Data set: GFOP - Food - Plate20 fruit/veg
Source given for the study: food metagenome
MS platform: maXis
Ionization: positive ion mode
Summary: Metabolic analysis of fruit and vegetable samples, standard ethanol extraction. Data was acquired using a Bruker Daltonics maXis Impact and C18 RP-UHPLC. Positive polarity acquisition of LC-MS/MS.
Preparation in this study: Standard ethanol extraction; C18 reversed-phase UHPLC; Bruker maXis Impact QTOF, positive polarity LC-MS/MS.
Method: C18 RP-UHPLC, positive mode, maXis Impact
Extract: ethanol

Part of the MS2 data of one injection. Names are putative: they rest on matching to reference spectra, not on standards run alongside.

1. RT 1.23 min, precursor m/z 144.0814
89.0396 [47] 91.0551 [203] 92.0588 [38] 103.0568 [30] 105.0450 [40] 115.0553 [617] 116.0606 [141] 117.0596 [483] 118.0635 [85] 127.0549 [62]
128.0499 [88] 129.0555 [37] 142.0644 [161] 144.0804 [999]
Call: The ion is C10H10N+. This ion alone may not settle the call. Estimated probability 0.94.
Fragment ions: m/z 89.0396 C7H5+ loss of C3H5N; m/z 91.0551 C7H7+ loss of C3H3N; m/z 115.0553 C9H7+ loss of CH3N; m/z 127.0549 C10H7+ loss of NH3; m/z 128.0499 C9H6N+ loss of CH4; m/z 144.0804 C10H10N+ (precursor)

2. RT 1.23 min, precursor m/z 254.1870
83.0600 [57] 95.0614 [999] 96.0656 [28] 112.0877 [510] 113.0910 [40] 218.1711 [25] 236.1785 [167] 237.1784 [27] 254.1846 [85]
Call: Likely formula C13H23N3O2 ([M+H]+, ion C13H24N3O2+). Class: Fatty Acyls. Estimated probability 0.99.
Possible structures for C13H23N3O2 [M+H]+ (probability): CCCCCC(O)CC(=O)NCCc1cnc[nH]1 (in silico) (0.13); none of these (0.87)
Fragment ions: m/z 83.0600 C4H7N2+; m/z 95.0614 C5H7N2+; m/z 112.0877 C5H10N3+; m/z 254.1846 C13H24N3O2+ (precursor)

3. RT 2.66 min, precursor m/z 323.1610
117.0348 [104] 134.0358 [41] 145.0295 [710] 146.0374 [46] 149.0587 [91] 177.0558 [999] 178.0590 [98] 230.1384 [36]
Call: Likely formula C16H22N2O5 ([M+H]+, ion C16H23N2O5+). Class: Cinnamic acids and derivatives. Estimated probability 1.00.
Possible structures for C16H22N2O5 [M+H]+ (probability): Feruloyl lysine, COc1cc(C=CC(=O)NCCCCC(N)C(=O)O)ccc1O (in silico) (0.12); COc1cc(C=CC(=O)NC(CCCCN)C(=O)O)ccc1O (in silico) (0.03); none of these (0.85)
Fragment ions: m/z 117.0348 C8H5O+; m/z 145.0295 C9H5O2+; m/z 177.0558 C10H9O3+

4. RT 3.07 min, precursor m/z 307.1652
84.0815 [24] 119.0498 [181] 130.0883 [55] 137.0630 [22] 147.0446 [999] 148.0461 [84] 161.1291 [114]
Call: Likely formula C16H22N2O4 ([M+H]+, ion C16H23N2O4+). Estimated probability 0.98.
Fragment ions: m/z 119.0498 C8H7O+; m/z 147.0446 C9H7O2+; m/z 161.1291 C7H17N2O2+

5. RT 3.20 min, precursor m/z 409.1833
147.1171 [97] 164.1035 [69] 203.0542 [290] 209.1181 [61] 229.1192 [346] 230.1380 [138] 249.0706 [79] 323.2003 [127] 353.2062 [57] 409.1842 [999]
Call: Likely formula C19H30O8 ([M+Na]+, ion C19H30NaO8+). Estimated probability 0.96.
Possible structures for C19H30O8 [M+Na]+ (probability): Citroside A, CC(=O)C=C=C1C(C)(C)CC(O)CC1(C)OC1OC(CO)C(O)C(O)C1O (0.06); CC(=O)C=C(O)C1=C(C)CC(OC2OC(CO)C(O)C(O)C2O)CC1(C)C (0.05); none of these (0.89)
Fragment ions: m/z 147.1171 C11H15+; m/z 203.0542 C6H12NaO6+; m/z 209.1181 C12H17O3+; m/z 229.1192 C13H18NaO2+; m/z 409.1842 C19H30NaO8+ (precursor)

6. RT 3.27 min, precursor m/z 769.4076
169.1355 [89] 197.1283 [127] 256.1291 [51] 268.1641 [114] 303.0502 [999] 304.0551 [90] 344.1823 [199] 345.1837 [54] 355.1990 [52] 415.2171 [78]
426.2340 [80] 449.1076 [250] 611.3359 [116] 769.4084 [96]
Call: Unknown.

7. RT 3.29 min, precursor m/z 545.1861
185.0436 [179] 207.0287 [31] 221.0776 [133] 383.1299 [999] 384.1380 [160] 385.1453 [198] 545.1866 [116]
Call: Likely formula C22H34O14 ([M+Na]+, ion C22H34NaO14+). Estimated probability 0.98.
Fragment ions: m/z 185.0436 C6H10NaO5+; m/z 383.1299 C16H24NaO9+; m/z 384.1380 C16H25NaO9+•; m/z 545.1866 C22H34NaO14+ (precursor)

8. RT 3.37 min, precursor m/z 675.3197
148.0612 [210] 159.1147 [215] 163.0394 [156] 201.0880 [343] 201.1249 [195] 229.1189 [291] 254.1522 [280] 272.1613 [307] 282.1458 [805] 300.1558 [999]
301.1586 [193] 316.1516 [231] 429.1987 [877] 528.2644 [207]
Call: Likely formula C28H46N6O13 ([M+H]+, ion C28H47N6O13+). Class: Carboxylic acids and derivatives. Estimated probability 0.97.
Possible structures for C28H46N6O13 [M+H]+ (probability): CC(=O)NC(C)C(=O)NC(CO)C(=O)NC(C(=O)NC(CCC(=O)O)C(=O)NC(C(=O)NC(CCC(=O)O)C(=O)O)C(C)C)C(C)C (in silico) (0.15); none of these (0.85)
Fragment ions: m/z 163.0394 C9H7O3+; m/z 201.1249 C9H17N2O3+; m/z 272.1613 C12H22N3O4+; m/z 282.1458 C13H20N3O4+; m/z 300.1558 C13H22N3O5+; m/z 316.1516 C13H22N3O6+

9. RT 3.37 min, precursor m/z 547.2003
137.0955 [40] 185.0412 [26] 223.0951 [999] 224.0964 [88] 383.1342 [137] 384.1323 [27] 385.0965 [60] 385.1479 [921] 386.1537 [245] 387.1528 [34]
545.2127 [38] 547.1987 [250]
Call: Likely formula C22H36O14 ([M+Na]+, ion C22H36NaO14+). Estimated probability 0.98.
Fragment ions: m/z 223.0951 C10H16NaO4+; m/z 383.1342 C16H24NaO9+; m/z 385.1479 C16H26NaO9+; m/z 547.1987 C22H36NaO14+ (precursor)

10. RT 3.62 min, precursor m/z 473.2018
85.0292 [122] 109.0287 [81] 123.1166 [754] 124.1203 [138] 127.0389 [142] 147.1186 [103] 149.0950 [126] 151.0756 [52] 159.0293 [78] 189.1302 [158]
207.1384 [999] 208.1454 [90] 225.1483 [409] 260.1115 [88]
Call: Likely formula C22H32O11 ([M+H]+, ion C22H33O11+). Estimated probability 0.92.
Fragment ions: m/z 85.0292 C4H5O2+; m/z 109.0287 C6H5O2+; m/z 123.1166 C9H15+; m/z 127.0389 C6H7O3+; m/z 151.0756 C9H11O2+; m/z 159.0293 C6H7O5+; m/z 207.1384 C13H19O2+; m/z 225.1483 C13H21O3+

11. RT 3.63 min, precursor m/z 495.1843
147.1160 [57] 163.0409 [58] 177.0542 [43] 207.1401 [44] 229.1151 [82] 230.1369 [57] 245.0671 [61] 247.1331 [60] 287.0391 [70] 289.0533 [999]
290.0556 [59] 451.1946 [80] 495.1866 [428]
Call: Likely formula C22H32O11 ([M+Na]+, ion C22H32NaO11+). Class: Prenol lipids. Estimated probability 0.98.
Fragment ions: m/z 177.0542 C10H9O3+; m/z 245.0671 C10H13O7+; m/z 247.1331 C15H19O3+; m/z 289.0533 C9H14NaO9+; m/z 451.1946 C21H32NaO9+ loss of CO2; m/z 495.1866 C22H32NaO11+ (precursor)

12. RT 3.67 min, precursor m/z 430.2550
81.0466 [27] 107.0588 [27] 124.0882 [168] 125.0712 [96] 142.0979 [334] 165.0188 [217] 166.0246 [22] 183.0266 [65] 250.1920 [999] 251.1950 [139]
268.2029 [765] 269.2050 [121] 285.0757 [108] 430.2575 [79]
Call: Likely formula C20H35N3O7 ([M+H]+, ion C20H36N3O7+). Class: Fatty Acyls. Estimated probability 0.98.
Possible structures for C20H35N3O7 [M+H]+ (probability): CCCCCCCC(=O)NC(COC1OC(CO)C(O)C(O)C1O)Cc1cnc[nH]1 (in silico) (0.22); none of these (0.78)
Fragment ions: m/z 124.0882 C6H10N3+; m/z 125.0712 C6H9N2O+; m/z 142.0979 C6H12N3O+; m/z 165.0188 C8H5O4+; m/z 183.0266 C3H7N2O7+; m/z 250.1920 C14H24N3O+; m/z 268.2029 C14H26N3O2+; m/z 430.2575 C20H36N3O7+ (precursor)

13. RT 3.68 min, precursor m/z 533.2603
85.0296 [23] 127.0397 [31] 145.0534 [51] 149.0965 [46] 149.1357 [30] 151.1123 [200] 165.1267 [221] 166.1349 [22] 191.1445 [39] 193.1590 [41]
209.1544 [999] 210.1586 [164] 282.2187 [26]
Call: The ion is C25H41O12+. Class: Fatty Acyls. Estimated probability 0.99.
Fragment ions: m/z 149.0965 C10H13O+; m/z 151.1123 C10H15O+; m/z 193.1590 C13H21O+; m/z 209.1544 C13H21O2+

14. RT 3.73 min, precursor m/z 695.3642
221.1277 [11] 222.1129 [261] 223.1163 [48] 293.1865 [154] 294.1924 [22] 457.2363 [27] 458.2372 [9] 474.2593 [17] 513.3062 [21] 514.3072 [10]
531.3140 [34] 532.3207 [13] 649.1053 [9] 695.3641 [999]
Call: Likely formula C37H50N4O9 ([M+H]+, ion C37H51N4O9+). Class: Phenols. Estimated probability 0.99.
Possible structures for C37H50N4O9 [M+H]+ (probability): NCCCN(CCCCN(CCCNC(=O)CCc1ccc(O)c(O)c1)C(=O)CCc1ccc(O)c(O)c1)C(=O)CCc1ccc(O)c(O)c1 (0.19); O=C(CCc1ccc(O)c(O)c1)NCCCNCCCCN(CCCNC(=O)CCc1ccc(O)c(O)c1)C(=O)CCc1ccc(O)c(O)c1 (in silico) (0.19); none of these (0.62)
Fragment ions: m/z 221.1277 C12H17N2O2+; m/z 222.1129 C12H16NO3+; m/z 293.1865 C16H25N2O3+; m/z 474.2593 C25H36N3O6+; m/z 532.3207 C32H42N3O4+; m/z 695.3641 C37H51N4O9+ (precursor)

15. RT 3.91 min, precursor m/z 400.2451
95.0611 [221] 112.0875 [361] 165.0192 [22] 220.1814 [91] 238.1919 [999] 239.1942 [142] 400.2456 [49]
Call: Likely formula C19H33N3O6 ([M+H]+, ion C19H34N3O6+). Estimated probability 0.93.
Possible structures for C19H33N3O6 [M+H]+ (probability): CCCCCCCC(=O)NCCc1cncn1C1OC(CO)C(O)C(O)C1O (in silico) (0.18); none of these (0.82)
Fragment ions: m/z 95.0611 C5H7N2+; m/z 112.0875 C5H10N3+; m/z 220.1814 C13H22N3+; m/z 238.1919 C13H24N3O+; m/z 400.2456 C19H34N3O6+ (precursor)

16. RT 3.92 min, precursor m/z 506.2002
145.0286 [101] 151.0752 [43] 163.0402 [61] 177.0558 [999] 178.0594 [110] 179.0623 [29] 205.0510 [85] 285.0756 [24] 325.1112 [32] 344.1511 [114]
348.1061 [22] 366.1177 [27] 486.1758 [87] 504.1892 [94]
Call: Likely formula C25H31NO10 ([M+H]+, ion C25H32NO10+). Class: Organooxygen compounds. Estimated probability 0.92.
Possible structures for C25H31NO10 [M+H]+ (probability): Cimicifugamide, COc1cc(CCNC(=O)C=Cc2ccc(OC3OC(CO)C(O)C(O)C3O)c(OC)c2)ccc1O (0.28); COc1cc(C=CC(=O)NCCc2ccc(OC3OC(CO)C(O)C(O)C3O)c(OC)c2)ccc1O (in silico) (0.13); none of these (0.59)
Fragment ions: m/z 145.0286 C9H5O2+; m/z 151.0752 C9H11O2+; m/z 163.0402 C9H7O3+; m/z 177.0558 C10H9O3+; m/z 205.0510 C11H9O4+; m/z 344.1511 C19H22NO5+

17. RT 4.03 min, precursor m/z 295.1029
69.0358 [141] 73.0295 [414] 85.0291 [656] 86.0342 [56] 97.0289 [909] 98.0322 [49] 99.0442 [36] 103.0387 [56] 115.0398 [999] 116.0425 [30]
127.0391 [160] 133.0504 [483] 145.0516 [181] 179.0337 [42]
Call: The ion is C11H19O9+. Estimated probability 1.00.
Fragment ions: m/z 73.0295 C3H5O2+; m/z 85.0291 C4H5O2+; m/z 97.0289 C5H5O2+; m/z 103.0387 C4H7O3+; m/z 115.0398 C5H7O3+; m/z 127.0391 C6H7O3+; m/z 133.0504 C5H9O4+; m/z 179.0337 C9H7O4+

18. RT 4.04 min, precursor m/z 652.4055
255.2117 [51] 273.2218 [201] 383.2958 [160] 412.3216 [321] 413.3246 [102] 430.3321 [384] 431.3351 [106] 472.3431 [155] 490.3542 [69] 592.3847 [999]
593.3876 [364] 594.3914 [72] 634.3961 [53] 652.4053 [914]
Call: Likely formula C35H57NO10 ([M+H]+, ion C35H58NO10+). Estimated probability 0.95.
Possible structures for C35H57NO10 [M+H]+ (probability): CC(=O)OC1CC(CO)CNC12OC1CC3C4CCC5CC(OC6OC(CO)C(O)C(O)C6O)CCC5(C)C4CCC3(C)C1C2C (in silico) (0.15); none of these (0.85)
Fragment ions: m/z 255.2117 C19H27+; m/z 273.2218 C19H29O+; m/z 383.2958 C26H39O2+; m/z 412.3216 C27H42NO2+; m/z 430.3321 C27H44NO3+; m/z 472.3431 C29H46NO4+; m/z 490.3542 C29H48NO5+; m/z 592.3847 C33H54NO8+ loss of C2H4O2; m/z 634.3961 C35H56NO9+ loss of H2O; m/z 652.4053 C35H58NO10+ (precursor)

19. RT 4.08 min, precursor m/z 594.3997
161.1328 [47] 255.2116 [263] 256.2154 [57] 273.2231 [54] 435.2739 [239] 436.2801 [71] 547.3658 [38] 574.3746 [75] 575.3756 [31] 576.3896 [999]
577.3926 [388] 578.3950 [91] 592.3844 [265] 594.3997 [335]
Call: Likely formula C33H55NO8 ([M+H]+, ion C33H56NO8+). Class: Steroids and steroid derivatives. Estimated probability 0.93.
Possible structures for C33H55NO8 [M+H]+ (probability): CC1CNC2(OC3CC4C5CCC6CC(OC7OC(CO)C(O)C(O)C7O)CCC6(C)C5CCC4(C)C3C2C)C(O)C1 (in silico) (0.18); none of these (0.82)
Fragment ions: m/z 161.1328 C12H17+; m/z 255.2116 C19H27+; m/z 273.2231 C19H29O+; m/z 435.2739 C25H39O6+; m/z 576.3896 C33H54NO7+ loss of H2O; m/z 594.3997 C33H56NO8+ (precursor)

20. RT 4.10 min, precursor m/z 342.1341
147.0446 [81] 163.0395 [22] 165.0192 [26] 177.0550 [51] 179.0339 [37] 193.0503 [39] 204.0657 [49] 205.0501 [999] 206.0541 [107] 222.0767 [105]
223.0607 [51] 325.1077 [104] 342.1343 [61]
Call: The ion is C19H20NO5+. Class: Flavonoids. Estimated probability 0.99.
Fragment ions: m/z 147.0446 C9H7O2+; m/z 177.0550 C10H9O3+; m/z 204.0657 C11H10NO3+; m/z 205.0501 C11H9O4+; m/z 222.0767 C11H12NO4+; m/z 223.0607 C11H11O5+; m/z 325.1077 C19H17O5+ loss of NH3; m/z 342.1343 C19H20NO5+ (precursor)

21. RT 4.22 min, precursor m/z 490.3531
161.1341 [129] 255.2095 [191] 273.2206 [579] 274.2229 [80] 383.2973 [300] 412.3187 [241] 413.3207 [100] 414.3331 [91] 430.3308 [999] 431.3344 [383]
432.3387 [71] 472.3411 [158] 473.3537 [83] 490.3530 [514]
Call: Likely formula C29H47NO5 ([M+H]+, ion C29H48NO5+). Class: Steroids and steroid derivatives. Estimated probability 0.93.
Possible structures for C29H47NO5 [M+H]+ (probability): CC(=O)OC1CC(CO)CNC12OC1CC3C4CCC5CC(O)CCC5(C)C4CCC3(C)C1C2C (in silico) (0.15); CC(=O)OC1CCC2(C)C(CCC3C2CCC2(C)C3CC3OC4(NCC(CO)CC4O)C(C)C32)C1 (in silico) (0.03); none of these (0.82)
Fragment ions: m/z 273.2206 C19H29O+; m/z 383.2973 C26H39O2+; m/z 430.3308 C27H44NO3+ loss of C2H4O2; m/z 472.3411 C29H46NO4+ loss of H2O; m/z 490.3530 C29H48NO5+ (precursor)

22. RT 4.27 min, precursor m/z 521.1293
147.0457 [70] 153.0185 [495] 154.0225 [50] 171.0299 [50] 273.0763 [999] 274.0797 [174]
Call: The ion is C24H25O13+. Estimated probability 1.00.
Fragment ions: m/z 153.0185 C7H5O4+; m/z 171.0299 C7H7O5+; m/z 273.0763 C15H13O5+

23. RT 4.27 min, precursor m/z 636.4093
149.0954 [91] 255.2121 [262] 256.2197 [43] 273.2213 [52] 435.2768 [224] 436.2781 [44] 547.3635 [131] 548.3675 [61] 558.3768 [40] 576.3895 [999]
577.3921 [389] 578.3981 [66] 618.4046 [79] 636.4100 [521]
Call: Likely formula C35H57NO9 ([M+H]+, ion C35H58NO9+). Class: Steroids and steroid derivatives. Estimated probability 0.95.
Possible structures for C35H57NO9 [M+H]+ (probability): CC(=O)OC1CC(C)CNC12OC1CC3C4CCC5CC(OC6OC(CO)C(O)C(O)C6O)CCC5(C)C4CCC3(C)C1C2C (in silico) (0.19); none of these (0.81)
Fragment ions: m/z 255.2121 C19H27+; m/z 273.2213 C19H29O+; m/z 435.2768 C25H39O6+; m/z 547.3635 C32H51O7+ loss of C3H7NO2; m/z 576.3895 C33H54NO7+ loss of C2H4O2; m/z 618.4046 C35H56NO8+ loss of H2O; m/z 636.4100 C35H58NO9+ (precursor)

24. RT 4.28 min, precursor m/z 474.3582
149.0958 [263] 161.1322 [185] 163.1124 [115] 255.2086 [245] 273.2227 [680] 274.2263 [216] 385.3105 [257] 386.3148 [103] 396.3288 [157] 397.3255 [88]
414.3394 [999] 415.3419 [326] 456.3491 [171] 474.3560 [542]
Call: The ion is C29H48NO4+. Estimated probability 0.99.
Fragment ions: m/z 149.0958 C10H13O+; m/z 161.1322 C12H17+; m/z 163.1124 C11H15O+; m/z 273.2227 C19H29O+; m/z 385.3105 C26H41O2+ loss of C3H7NO2; m/z 396.3288 C27H42NO+ loss of C2H6O3; m/z 414.3394 C27H44NO2+ loss of C2H4O2; m/z 456.3491 C29H46NO3+ loss of H2O; m/z 474.3560 C29H48NO4+ (precursor)

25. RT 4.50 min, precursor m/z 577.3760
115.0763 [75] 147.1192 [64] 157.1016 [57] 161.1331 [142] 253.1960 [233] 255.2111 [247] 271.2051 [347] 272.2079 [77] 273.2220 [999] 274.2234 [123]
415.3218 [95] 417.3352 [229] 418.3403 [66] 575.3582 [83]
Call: The ion is C33H53O8+. Estimated probability 0.95.
Fragment ions: m/z 115.0763 C6H11O2+; m/z 157.1016 C12H13+; m/z 161.1331 C12H17+; m/z 253.1960 C19H25+; m/z 255.2111 C19H27+; m/z 271.2051 C19H27O+; m/z 273.2220 C19H29O+; m/z 415.3218 C27H43O3+; m/z 417.3352 C27H45O3+

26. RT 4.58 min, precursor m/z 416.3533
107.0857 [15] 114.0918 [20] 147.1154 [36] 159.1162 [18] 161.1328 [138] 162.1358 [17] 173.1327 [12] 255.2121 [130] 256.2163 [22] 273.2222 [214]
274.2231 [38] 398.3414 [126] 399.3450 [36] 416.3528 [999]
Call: [M+H]+ of C27H45NO2. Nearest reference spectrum Tomatidine, C12(CCC(C)CN1)OC1CC3C4CCC5CC(O)CCC5(C)C4CCC3(C)C1C2C; the fit is partial, so an isomer is as likely.
Fragment ions: m/z 107.0857 C8H11+; m/z 114.0918 C6H12NO+; m/z 161.1328 C12H17+; m/z 255.2121 C19H27+; m/z 273.2222 C19H29O+; m/z 398.3414 C27H44NO+ loss of H2O; m/z 416.3528 C27H46NO2+ (precursor)

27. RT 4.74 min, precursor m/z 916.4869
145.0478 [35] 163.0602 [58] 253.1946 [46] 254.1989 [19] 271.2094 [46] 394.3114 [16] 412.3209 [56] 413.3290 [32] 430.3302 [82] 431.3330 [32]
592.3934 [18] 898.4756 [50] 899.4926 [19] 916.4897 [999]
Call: Likely formula C45H73NO18 ([M+H]+, ion C45H74NO18+). Estimated probability 0.92.
Possible structures for C45H73NO18 [M+H]+ (probability): CC1CNC2(OC3CC4C5CC=C6CC(OC7OC(CO)C(OC8OC(CO)C(O)C(O)C8OC8OC(CO)C(O)C(O)C8O)C(O)C7O)CCC6(C)C5CCC4(C)C3C2C)C(O)C1 (in silico) (0.08); CC1CNC2(OC3CC4C5CC=C6CC(OC7OC(CO)C(O)C(OC8OC(CO)C(O)C(O)C8O)C7OC7OC(CO)C(O)C(O)C7O)CCC6(C)C5CCC4(C)C3C2C)C(O)C1 (in silico) (0.04); none of these (0.88)
Fragment ions: m/z 163.0602 C6H11O5+; m/z 253.1946 C19H25+; m/z 394.3114 C27H40NO+; m/z 412.3209 C27H42NO2+; m/z 413.3290 C24H45O5+; m/z 899.4926 C45H73NO17+•; m/z 916.4897 C45H74NO18+ (precursor)

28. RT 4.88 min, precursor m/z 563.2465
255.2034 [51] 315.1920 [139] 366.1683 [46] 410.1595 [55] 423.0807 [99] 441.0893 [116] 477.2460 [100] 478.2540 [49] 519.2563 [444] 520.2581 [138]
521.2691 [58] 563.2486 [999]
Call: Likely formula C27H40O11 ([M+Na]+, ion C27H40NaO11+). Estimated probability 0.92.
Fragment ions: m/z 315.1920 C18H28NaO3+; m/z 410.1595 C20H26O9+•; m/z 477.2460 C24H38NaO8+ loss of C3H2O3; m/z 478.2540 C24H39NaO8+•; m/z 519.2563 C26H40NaO9+ loss of CO2; m/z 563.2486 C27H40NaO11+ (precursor)

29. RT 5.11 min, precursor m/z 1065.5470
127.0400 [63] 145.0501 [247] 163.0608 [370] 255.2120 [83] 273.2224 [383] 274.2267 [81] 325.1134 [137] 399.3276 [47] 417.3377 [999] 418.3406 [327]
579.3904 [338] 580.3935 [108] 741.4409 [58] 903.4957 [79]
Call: C51H86O24, seen as [M+H-H2O]+. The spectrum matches Tomatoside A, CC(CCC1(O)OC2CC3C4CCC5CC(OC6OC(CO)C(OC7OC(CO)C(O)C(O)C7OC7OC(CO)C(O)C(O)C7O)C(O)C6O)CCC5(C)C4CCC3(C)C2C1C)COC1OC(CO)C(O)C(O)C1O (MSI level 2). Regioisomers cannot be ruled out by MS2. Compound class: Steroids and steroid derivatives.
Fragment ions: m/z 145.0501 C6H9O4+; m/z 163.0608 C6H11O5+; m/z 255.2120 C19H27+; m/z 273.2224 C19H29O+; m/z 325.1134 C12H21O10+; m/z 417.3377 C27H45O3+; m/z 741.4409 C39H65O13+
